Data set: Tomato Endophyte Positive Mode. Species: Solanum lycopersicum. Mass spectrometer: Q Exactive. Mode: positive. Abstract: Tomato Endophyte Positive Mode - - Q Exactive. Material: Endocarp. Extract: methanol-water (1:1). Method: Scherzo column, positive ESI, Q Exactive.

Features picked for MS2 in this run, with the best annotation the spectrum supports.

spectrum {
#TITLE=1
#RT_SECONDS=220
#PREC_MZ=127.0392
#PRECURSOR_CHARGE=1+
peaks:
- peak 71.050 I=13 = C4H7O+ (loss of C2O2)
- peak 81.034 I=28 = C5H5O+ (loss of CH2O2)
- peak 81.070 I=1
- peak 82.029 I=1
- peak 83.013 I=1 = C4H3O2+ (loss of C2H4O)
- peak 83.049 I=1
- peak 84.992 I=1 = C3HO3+ (loss of C3H6)
- peak 85.029 I=3 = C4H5O2+ (loss of C2H2O)
- peak 86.060 I=2
- peak 97.029 I=2
- peak 99.044 I=23 = C5H7O2+ (loss of CO)
- peak 109.029 I=41 = C6H5O2+ (loss of H2O)
- peak 110.024 I=1
- peak 127.039 I=100 = C6H7O3+ precursor
}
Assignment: Level 3: related to the [M+H]+ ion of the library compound, Cc1cc(O)c(C)o1, with +O -H2 (+13.9793 Da). So [M+H]+ of C6H6O3. Reads as CH2 oxidized to a carbonyl. The scaffold is a hypothesis.

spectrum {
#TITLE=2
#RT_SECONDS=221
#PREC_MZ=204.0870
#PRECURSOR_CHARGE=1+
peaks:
- peak 73.029 I=3
- peak 84.045 I=6 = C4H6NO+
- peak 86.060 I=80 = C4H8NO+
- peak 87.044 I=19 = C4H7O2+
- peak 88.076 I=4
- peak 96.044 I=3
- peak 98.060 I=14 = C5H8NO+
- peak 100.039 I=5 = C4H6NO2+
- peak 101.024 I=8 = C4H5O3+
- peak 112.040 I=4
- peak 114.055 I=3
- peak 117.055 I=4 = C5H9O3+ (loss of C3H5NO2)
- peak 126.055 I=6 = C6H8NO2+ (loss of C2H6O3)
- peak 126.092 I=3
- peak 138.055 I=4
- peak 140.071 I=100 = C7H10NO2+ (loss of CH2O2 + H2O)
- peak 144.102 I=3
- peak 158.061 I=3
- peak 168.066 I=33 = C8H10NO3+ (loss of 2 H2O)
- peak 186.056 I=3
- peak 186.076 I=21 = C8H12NO4+ (loss of H2O)
- peak 204.087 I=6 = C8H14NO5+ precursor
}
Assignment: Likely formula C8H13NO5 ([M+H]+, ion C8H14NO5+). Class: Carboxylic acids and derivatives.
Possible structures for C8H13NO5 [M+H]+ (probability): 4-(3-carboxypropylamino)-4-oxobutanoic acid, O=C(O)CCCNC(=O)CCC(=O)O (in silico) 0.11; something else 0.89

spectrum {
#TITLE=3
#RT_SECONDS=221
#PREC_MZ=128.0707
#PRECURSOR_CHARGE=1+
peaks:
- peak 72.045 I=2
- peak 82.029 I=10 = C4H4NO+ (loss of C2H6O)
- peak 82.065 I=15 = C5H8N+ (loss of CH2O2)
- peak 84.045 I=2
- peak 86.060 I=100 = C4H8NO+ (loss of C2H2O)
- peak 100.039 I=2
- peak 100.076 I=4 = C5H10NO+ (loss of CO)
- peak 110.060 I=4 = C6H8NO+ (loss of H2O)
- peak 128.071 I=25 = C6H10NO2+ precursor
}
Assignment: Likely formula C6H9NO2 ([M+H]+, ion C6H10NO2+).

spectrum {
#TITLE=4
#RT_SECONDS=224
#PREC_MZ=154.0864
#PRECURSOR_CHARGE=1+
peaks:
- peak 70.065 I=2
- peak 80.050 I=3
- peak 86.060 I=100 = C4H8NO+ (loss of C4H4O)
- peak 87.044 I=2
- peak 96.081 I=2
- peak 98.060 I=3
- peak 108.045 I=3
- peak 108.081 I=46 = C7H10N+ (loss of CH2O2)
- peak 126.055 I=13 = C6H8NO2+ (loss of C2H4)
- peak 126.092 I=5 = C7H12NO+ (loss of CO)
- peak 130.050 I=5
- peak 136.076 I=64 = C8H10NO+ (loss of H2O)
- peak 154.087 I=97 = C8H12NO2+ precursor
}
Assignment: The ion is C8H12NO2+.

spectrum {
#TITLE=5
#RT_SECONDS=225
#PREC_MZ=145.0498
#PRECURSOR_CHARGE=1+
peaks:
- peak 71.050 I=26 = C4H7O+ (loss of C2H2O3)
- peak 81.034 I=9 = C5H5O+ (loss of CH2O2 + H2O)
- peak 85.029 I=9 = C4H5O2+ (loss of C2H4O2)
- peak 99.044 I=100 = C5H7O2+ (loss of CH2O2)
- peak 127.039 I=22 = C6H7O3+ (loss of H2O)
- peak 145.050 I=15 = C6H9O4+ precursor
}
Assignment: The ion is C6H9O4+.
